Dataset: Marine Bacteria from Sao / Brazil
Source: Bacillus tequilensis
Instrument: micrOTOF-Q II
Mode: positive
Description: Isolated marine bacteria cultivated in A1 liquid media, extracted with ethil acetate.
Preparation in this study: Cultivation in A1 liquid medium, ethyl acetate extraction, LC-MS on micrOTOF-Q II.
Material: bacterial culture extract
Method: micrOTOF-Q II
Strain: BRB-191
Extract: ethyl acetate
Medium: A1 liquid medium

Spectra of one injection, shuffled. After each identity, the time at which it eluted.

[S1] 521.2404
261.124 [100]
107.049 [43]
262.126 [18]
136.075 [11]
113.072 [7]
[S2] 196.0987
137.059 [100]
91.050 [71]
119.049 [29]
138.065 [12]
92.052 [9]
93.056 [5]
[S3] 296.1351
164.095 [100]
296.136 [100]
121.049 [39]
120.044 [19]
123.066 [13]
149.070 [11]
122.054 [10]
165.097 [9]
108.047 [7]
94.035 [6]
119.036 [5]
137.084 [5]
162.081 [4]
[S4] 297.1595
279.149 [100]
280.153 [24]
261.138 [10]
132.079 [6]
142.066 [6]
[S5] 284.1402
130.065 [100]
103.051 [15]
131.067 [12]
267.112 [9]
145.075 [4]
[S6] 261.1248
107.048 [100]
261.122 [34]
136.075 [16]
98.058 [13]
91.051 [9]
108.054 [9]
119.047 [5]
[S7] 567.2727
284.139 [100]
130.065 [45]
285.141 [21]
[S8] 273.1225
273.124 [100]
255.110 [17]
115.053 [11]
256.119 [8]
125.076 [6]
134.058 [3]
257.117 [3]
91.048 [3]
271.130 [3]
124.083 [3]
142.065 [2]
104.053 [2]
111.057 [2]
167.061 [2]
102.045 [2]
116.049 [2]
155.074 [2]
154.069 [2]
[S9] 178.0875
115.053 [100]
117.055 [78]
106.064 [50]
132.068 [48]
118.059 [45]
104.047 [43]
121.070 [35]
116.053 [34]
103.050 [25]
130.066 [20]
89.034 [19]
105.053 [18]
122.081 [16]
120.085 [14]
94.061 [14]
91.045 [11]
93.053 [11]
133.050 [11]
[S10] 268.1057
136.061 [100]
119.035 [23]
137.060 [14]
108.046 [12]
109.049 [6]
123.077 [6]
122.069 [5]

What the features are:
S1 (521.2404): The ion is C28H33N4O6+. Likely class: Carboxylic acids and derivatives. RT = 5.4 min.
Annotated peaks: 107.049 C7H7O+ | 136.075 C8H10NO+
S2 (196.0987): The ion is C10H14NO3+. Likely class: Phenols. RT = 5.0 min.
Annotated peaks: 119.049 C8H7O+ (C2H7NO2 lost) | 137.059 C8H9O2+ (C2H5NO lost)
S3 (296.1351): N6,N6-Dimethyladenosine, C12H17N5O4, [M+H]+, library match (level 2). SMILES CN(C)c1ncnc2c1ncn2C1OC(CO)C(O)C1O. Compound class: Nucleosides, nucleotides, and analogues / Purine nucleosides. RT = 4.6 min.
Annotated peaks: 119.036 C5H3N4+ | 120.044 C7H6NO+ | 149.070 C8H9N2O+ | 296.136 precursor
S4 (297.1595): Ion C18H21N2O2+, likely [M+H]+ of C18H20N2O2; structure open. Confidence 0.72. RT = 9.0 min.
Annotated peaks: 132.079 C9H10N+ | 142.066 C10H8N+ | 261.138 C18H17N2+ (2 H2O lost) | 279.149 C18H19N2O+ (H2O lost)
S5 (284.1402): [M+H]+ of cyclo(L-Trp-L-Pro) (C16H17N3O2); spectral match. C1CCC2C(=O)NC(Cc3c[nH]c4ccccc34)C(=O)N12. Compound class: Organic acids and derivatives / Carboxylic acids and derivatives. RT = 8.6 min.
Annotated peaks: 130.065 C9H8N+ indolylmethyl (quinolinium)
S6 (261.1248): Tentative: cyclo(tyrosyl-prolyl) (C14H16N2O3, [M+H]+), O=C1C(Cc2ccc(O)cc2)N=C(O)C2CCCN12, or a close isomer. Belongs to Organic acids and derivatives / Carboxylic acids and derivatives. RT = 5.7 min.
Annotated peaks: 91.051 C2H7N2O2+ | 107.048 C7H7O+ | 119.047 C8H7O+ | 136.075 C8H10NO+ | 261.122 precursor
S7 (567.2727): The ion is C32H35N6O4+. Likely class: Carboxylic acids and derivatives. Confidence 1.00. RT = 8.7 min.
Annotated peaks: 130.065 C9H8N+
S8 (273.1225): Best ion formula, uncertain: C15H17N2O3+. Confidence 0.53. RT = 6.0 min.
Annotated peaks: 91.048 C2H7N2O2+ | 115.053 C9H7+ | 116.049 C8H6N+ | 134.058 C8H8NO+ | 142.065 C10H8N+ | 167.061 C11H7N2+ | 255.110 C15H15N2O2+ (H2O lost) | 273.124 precursor
S9 (178.0875): Ion C10H12NO2+, likely [M+H]+ of C10H11NO2; structure open. RT = 7.1 min.
Annotated peaks: 104.047 C7H6N+ (C3H6O2 lost) | 106.064 C7H8N+ (C3H4O2 lost) | 115.053 C9H7+ (CH5NO2 lost) | 130.066 C9H8N+ (CH4O2 lost)
S10 (268.1057): Ion C10H14N5O4+, likely [M+H]+ of C10H13N5O4; structure open. Likely class: Purine nucleosides. RT = 2.6 min.
Annotated peaks: 119.035 C5H3N4+ | 122.069 C6H8N3+ | 136.061 C5H6N5+
Candidates for C10H13N5O4 [M+H]+, with the chance of each: 0.30 Adenosine, Nc1ncnc2c1ncn2C1OC(CO)C(O)C1O | 0.05 Nc1ncnc2c1ncn2C(CO)OC(C=O)CO | 0.05 4-(6-aminopurin-9-yl)-2-(hydroxymethyl)oxolane-3,4-diol, Nc1ncnc2c1ncn2C1(O)COC(CO)C1O | 0.03 2-(hydroxymethyl)-5-(2-imino-1H-purin-9-yl)oxolane-3,4-diol, N=c1nc2c(c[nH]1)ncn2C1OC(CO)C(O)C1O | 0.57 not listed
